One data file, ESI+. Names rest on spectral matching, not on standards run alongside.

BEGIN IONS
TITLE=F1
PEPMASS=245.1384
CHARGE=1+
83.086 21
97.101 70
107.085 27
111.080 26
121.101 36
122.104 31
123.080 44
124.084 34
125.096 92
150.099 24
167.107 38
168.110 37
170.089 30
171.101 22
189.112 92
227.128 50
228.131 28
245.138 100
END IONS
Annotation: Best ion formula, uncertain: C12H21O5+. (p = 0.88). Retention time: 5.0 min.

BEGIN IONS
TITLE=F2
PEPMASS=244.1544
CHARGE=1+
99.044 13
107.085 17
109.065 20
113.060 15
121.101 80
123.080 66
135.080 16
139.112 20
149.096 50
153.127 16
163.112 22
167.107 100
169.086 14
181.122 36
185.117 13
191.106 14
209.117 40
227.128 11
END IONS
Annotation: Composition C12H22NO4+; not identified further. (p = 1.00). Retention time: 5.1 min.

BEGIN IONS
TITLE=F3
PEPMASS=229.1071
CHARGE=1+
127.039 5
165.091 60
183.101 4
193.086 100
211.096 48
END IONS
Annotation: Main product ions: 211.096 C11H15O4+, 193.086 C11H13O3+, 165.091 C10H13O2+, 127.039 C6H7O3+. Composition C11H17O5+; not identified further. (p = 1.00). Retention time: 4.8 min.

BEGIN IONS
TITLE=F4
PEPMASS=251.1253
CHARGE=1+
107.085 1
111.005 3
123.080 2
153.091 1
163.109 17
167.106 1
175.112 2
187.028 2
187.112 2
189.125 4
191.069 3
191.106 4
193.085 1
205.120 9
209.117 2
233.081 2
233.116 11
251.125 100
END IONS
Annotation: Fragments: 233.116 C12H18NaO3+, 163.109 C9H16NaO+. C12H20NaO4+; most likely C12H20O4 as [M+Na]+. No structure assigned. (p = 0.94). Retention time: 5.2 min.

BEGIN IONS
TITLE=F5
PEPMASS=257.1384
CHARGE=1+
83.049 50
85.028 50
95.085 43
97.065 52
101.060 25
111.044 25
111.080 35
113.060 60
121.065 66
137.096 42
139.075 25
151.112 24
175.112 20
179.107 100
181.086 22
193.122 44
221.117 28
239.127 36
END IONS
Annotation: Composition C13H21O5+; not identified further. (p = 0.99). Retention time: 5.1 min.

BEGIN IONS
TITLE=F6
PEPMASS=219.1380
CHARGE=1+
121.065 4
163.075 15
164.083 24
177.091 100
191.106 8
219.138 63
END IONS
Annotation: Composition C14H19O2+; not identified further. (p = 0.99). Retention time: 5.1 min.
Structure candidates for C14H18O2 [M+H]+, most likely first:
- 0.06 2,2,7,7-tetramethyl-3,6-dihydrofuro[3,2-g][1]benzofuran, CC1(C)Cc2ccc3c(c2O1)OC(C)(C)C3
- 0.05 3,8-dimethyl-2,3,4,7,8,9-hexahydropyrano[2,3-g]chromene, CC1COc2cc3c(cc2C1)OCC(C)C3
- 0.04 2,2-dimethyl-7-(2-methylprop-2-enoxy)-3H-1-benzofuran, C=C(C)COc1cccc2c1OC(C)(C)C2
- 0.85 other

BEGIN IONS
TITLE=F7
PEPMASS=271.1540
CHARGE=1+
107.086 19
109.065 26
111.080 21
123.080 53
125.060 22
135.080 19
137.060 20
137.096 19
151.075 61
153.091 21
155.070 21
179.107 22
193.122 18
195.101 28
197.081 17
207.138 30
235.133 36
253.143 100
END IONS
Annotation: Fragment formulas: 253.143 C14H21O4+, 235.133 C14H19O3+, 207.138 C13H19O2+, 195.101 C11H15O3+, 151.075 C9H11O2+, 109.065 C7H9O+. Composition C14H23O5+; not identified further. (p = 0.93). Retention time: 5.2 min.

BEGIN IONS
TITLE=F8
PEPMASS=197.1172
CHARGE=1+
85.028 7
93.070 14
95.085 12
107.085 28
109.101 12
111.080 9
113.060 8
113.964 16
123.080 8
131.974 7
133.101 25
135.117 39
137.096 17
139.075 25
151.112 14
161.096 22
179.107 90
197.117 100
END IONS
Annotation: Composition C11H17O3+; not identified further. Likely class: Benzofurans. (p = 1.00). Retention time: 4.9 min.

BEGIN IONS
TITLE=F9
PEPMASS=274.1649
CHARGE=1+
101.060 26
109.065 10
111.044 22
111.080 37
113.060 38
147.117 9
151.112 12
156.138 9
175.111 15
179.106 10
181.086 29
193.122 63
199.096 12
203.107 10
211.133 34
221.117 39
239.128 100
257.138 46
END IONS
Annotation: Peaks explained: 257.138 C13H21O5+, 239.128 C13H19O4+, 193.122 C12H17O2+. Composition C13H24NO5+; not identified further. (p = 1.00). Retention time: 5.1 min.

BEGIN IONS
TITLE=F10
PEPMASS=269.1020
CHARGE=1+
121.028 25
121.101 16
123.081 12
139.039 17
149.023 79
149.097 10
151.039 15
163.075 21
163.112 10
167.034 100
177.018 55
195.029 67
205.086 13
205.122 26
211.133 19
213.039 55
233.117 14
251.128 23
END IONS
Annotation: C13H17O6+; most likely C13H16O6 as [M+H]+. No structure assigned. (p = 0.92). Retention time: 4.8 min.

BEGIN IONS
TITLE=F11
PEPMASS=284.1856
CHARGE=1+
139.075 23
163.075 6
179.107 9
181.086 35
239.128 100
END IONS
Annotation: Composition C15H26NO4+; not identified further. (p = 0.98). Retention time: 4.8 min.

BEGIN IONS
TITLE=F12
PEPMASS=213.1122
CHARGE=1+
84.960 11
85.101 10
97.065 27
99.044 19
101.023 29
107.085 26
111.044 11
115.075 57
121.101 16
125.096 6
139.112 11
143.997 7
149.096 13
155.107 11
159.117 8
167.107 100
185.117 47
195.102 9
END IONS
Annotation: C11H17O4+; most likely C11H16O4 as [M+H]+. No structure assigned. (p = 0.83). Retention time: 5.3 min.

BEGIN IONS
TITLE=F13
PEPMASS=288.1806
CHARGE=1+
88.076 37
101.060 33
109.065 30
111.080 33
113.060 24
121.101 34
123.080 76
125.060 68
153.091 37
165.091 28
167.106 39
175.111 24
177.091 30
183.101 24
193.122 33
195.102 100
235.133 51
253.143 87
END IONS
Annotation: Fragments: 253.143 C14H21O4+, 235.133 C14H19O3+, 195.102 C11H15O3+, 125.060 C7H9O2+. Composition C14H26NO5+; not identified further. (p = 1.00). Retention time: 5.1 min.

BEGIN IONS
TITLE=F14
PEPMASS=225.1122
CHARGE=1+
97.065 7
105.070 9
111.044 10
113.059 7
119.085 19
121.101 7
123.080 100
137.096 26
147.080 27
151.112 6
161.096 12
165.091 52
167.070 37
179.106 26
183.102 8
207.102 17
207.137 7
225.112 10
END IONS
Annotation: Composition C12H17O4+; not identified further. (p = 1.00). Retention time: 5.0 min.

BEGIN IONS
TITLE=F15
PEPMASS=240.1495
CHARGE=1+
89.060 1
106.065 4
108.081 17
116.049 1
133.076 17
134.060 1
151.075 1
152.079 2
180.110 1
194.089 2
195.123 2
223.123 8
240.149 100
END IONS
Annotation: Ditolylguanidine, C15H17N3, [M+H]+, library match (level 2). SMILES c1ccc(NC(=N)Nc2ccccc2C)c(C)c1. Retention time: 5.2 min.

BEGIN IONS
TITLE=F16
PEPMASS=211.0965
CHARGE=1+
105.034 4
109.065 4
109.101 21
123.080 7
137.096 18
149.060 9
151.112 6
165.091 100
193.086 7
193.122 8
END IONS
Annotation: Main product ions: 165.091 C10H13O2+, 149.060 C9H9O2+, 137.096 C9H13O+, 109.101 C8H13+. Composition C11H15O4+; not identified further. (p = 1.00). Retention time: 4.7 min.

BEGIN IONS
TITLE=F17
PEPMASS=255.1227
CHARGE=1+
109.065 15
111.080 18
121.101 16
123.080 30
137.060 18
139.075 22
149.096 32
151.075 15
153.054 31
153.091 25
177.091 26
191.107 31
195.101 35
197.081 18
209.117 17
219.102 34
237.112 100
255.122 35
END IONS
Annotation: Composition C13H19O5+; not identified further. (p = 1.00). Retention time: 5.0 min.

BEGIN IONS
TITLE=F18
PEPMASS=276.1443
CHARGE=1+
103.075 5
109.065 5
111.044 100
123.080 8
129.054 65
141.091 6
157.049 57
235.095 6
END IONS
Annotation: C12H22NO6+; most likely C12H18O6 as [M+NH4]+. No structure assigned. (p = 0.99). Retention time: 4.9 min.

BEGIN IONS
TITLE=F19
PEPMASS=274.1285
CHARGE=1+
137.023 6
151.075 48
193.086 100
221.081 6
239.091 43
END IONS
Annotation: Composition C12H20NO6+; not identified further. (p = 0.98). Retention time: 5.2 min.

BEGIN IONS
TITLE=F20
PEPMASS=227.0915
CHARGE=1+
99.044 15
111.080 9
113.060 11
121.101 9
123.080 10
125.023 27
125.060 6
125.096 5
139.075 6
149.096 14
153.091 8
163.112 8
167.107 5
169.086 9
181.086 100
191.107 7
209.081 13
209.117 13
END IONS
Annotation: Fragment formulas: 209.081 C11H13O4+, 181.086 C10H13O3+, 149.096 C10H13O+, 125.023 C6H5O3+, 113.060 C6H9O2+, 99.044 C5H7O2+. C11H15O5+; most likely C11H14O5 as [M+H]+. No structure assigned. (p = 0.91). Retention time: 5.3 min.

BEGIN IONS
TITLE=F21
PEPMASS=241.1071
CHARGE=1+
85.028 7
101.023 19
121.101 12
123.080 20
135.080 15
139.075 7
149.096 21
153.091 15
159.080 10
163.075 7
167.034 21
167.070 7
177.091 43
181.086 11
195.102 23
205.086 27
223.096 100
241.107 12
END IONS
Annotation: C12H17O5+; most likely C12H16O5 as [M+H]+. No structure assigned. (p = 0.87). Retention time: 5.2 min.

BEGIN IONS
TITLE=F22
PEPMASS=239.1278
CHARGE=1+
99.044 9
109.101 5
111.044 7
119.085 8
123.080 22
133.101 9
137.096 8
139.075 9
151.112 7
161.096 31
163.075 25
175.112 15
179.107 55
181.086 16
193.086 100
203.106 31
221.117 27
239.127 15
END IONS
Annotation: Fragments: 203.106 C13H15O2+, 193.086 C11H13O3+, 179.107 C11H15O2+, 161.096 C11H13O+. Composition C13H19O4+; not identified further. (p = 1.00). Retention time: 5.0 min.

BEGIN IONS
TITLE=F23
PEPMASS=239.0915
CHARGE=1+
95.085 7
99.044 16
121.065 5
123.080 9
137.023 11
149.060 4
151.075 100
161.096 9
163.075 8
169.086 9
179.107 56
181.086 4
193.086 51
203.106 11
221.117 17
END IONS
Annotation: Composition C12H15O5+; not identified further. (p = 0.99) May be an in-source fragment of F19. Retention time: 5.2 min.

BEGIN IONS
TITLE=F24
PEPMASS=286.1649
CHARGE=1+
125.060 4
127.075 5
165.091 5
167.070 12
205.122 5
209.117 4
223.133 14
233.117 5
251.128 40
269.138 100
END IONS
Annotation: Fragment formulas: 269.138 C14H21O5+, 251.128 C14H19O4+. Composition C14H24NO5+; not identified further. (p = 1.00). Retention time: 5.3 min.

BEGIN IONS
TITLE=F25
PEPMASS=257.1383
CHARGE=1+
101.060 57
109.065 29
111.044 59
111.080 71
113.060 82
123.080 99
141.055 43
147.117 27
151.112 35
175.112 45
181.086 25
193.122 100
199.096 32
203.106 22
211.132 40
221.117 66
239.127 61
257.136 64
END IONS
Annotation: No confident match or formula. Retention time: 5.0 min.

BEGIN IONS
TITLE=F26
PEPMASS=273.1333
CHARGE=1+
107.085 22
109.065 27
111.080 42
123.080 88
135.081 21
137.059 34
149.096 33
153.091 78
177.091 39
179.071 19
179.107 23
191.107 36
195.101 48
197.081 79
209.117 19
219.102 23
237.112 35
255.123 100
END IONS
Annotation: C13H21O6+; most likely C13H20O6 as [M+H]+. No structure assigned. (p = 0.82). Retention time: 4.9 min.

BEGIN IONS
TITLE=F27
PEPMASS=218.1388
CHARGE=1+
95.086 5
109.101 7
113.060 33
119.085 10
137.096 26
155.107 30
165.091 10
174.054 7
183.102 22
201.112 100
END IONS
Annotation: Peaks explained: 201.112 C10H17O4+, 155.107 C9H15O2+, 137.096 C9H13O+, 113.060 C6H9O2+. C10H20NO4+; most likely C10H16O4 as [M+NH4]+. No structure assigned. (p = 0.98). Retention time: 5.0 min.

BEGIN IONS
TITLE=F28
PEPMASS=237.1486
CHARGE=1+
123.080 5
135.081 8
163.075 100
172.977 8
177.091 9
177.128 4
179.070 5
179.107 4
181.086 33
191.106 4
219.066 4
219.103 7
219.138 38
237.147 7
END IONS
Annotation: Fragment formulas: 219.138 C14H19O2+, 181.086 C10H13O3+, 179.070 C10H11O3+, 177.091 C11H13O2+, 163.075 C10H11O2+, 135.081 C9H11O+. Composition C14H21O3+; not identified further. (p = 1.00). Retention time: 4.9 min.

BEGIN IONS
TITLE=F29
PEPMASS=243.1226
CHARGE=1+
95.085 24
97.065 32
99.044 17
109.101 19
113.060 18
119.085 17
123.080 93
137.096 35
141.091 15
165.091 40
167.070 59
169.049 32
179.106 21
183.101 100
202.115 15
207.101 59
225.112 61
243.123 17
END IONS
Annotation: C12H19O5+; most likely C12H18O5 as [M+H]+. No structure assigned. (p = 0.74). Retention time: 4.8 min.

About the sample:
MS platform: Q Exactive
This injection: run type: blank
Title: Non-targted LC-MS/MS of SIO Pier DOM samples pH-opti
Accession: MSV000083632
